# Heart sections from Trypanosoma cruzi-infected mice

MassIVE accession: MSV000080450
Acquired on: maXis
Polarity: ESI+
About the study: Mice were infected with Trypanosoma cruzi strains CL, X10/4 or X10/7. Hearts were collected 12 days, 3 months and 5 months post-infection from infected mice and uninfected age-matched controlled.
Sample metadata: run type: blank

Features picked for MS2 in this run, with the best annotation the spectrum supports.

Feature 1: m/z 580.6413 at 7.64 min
**major [over 30%]** 492.5533 [C34H70N+ loss of C5H12O] 282.3180 [C19H40N+] 254.2856 [C17H36N+]
**moderate [10 to 30%]** 283.3189 510.5647 [C34H72NO+ loss of C5H10] 125.0025 580.6417 [C39H82NO+ (precursor)] 81.0733 184.0774 86.0960 [C5H12N+]
Assignment: Composition C39H82NO+; not identified further. Likely class: Organonitrogen compounds. Estimated probability 1.00.

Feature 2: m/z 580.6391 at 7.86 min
**major [over 30%]** 282.3166 [C19H40N+] 254.2856 [C17H36N+] 492.5460
**moderate [10 to 30%]** 580.6361 [C39H82NO+ (precursor)] 283.3231 184.0744 255.2927 268.3018 [C18H38N+] 493.5641 83.0870
Assignment: Composition C39H82NO+; not identified further. Likely class: Organonitrogen compounds. Estimated probability 1.00.

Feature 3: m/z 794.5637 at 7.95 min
**major [over 30%]** 653.5546 [C43H73O4+ loss of C2H8NO4P] 651.5333 91.0565 184.0758 [C12H10NO+] 93.0720 95.0869 [C7H11+] 654.5604 79.0562 81.0712 [C6H9+]
**moderate [10 to 30%]** 119.0878
Assignment: Composition C45H81NO8P+; not identified further. Estimated probability 0.98.

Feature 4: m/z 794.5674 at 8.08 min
**major [over 30%]** 651.5360 95.0870 [C7H11+] 81.0718 91.0567 653.5533 [C43H73O4+ loss of C2H8NO4P] 184.0744 105.0726 79.0554 [C6H7+] 654.5547 [C39H77NO4P+ loss of C6H4O4] 131.0878
Assignment: Composition C45H81NO8P+; not identified further. Likely class: Glycerophospholipids. Estimated probability 0.99.

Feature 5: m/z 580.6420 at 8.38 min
**major [over 30%]** 254.2866 [C17H36N+] 282.3178 [C19H40N+]
**moderate [10 to 30%]** 492.5517 [C34H70N+ loss of C5H12O] 184.0767 580.6407 [C39H82NO+ (precursor)] 493.5541 464.5211 [C32H66N+ loss of C7H16O] 255.2905 283.3189 240.2704 [C16H34N+]
Assignment: Composition C39H82NO+; not identified further. Likely class: Organonitrogen compounds. Estimated probability 1.00.

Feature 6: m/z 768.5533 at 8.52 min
**major [over 30%]** 627.5395 [C41H71O4+ loss of C2H8NO4P] 195.0049 [C5H8O6P+] 184.0746 93.0730
**moderate [10 to 30%]** 95.0891 109.1019 [C8H13+] 628.5425 310.3091 [C20H40NO+] 85.1036 80.0640
Assignment: Composition C43H79NO8P+; not identified further. Likely class: Glycerophospholipids. Estimated probability 1.00.
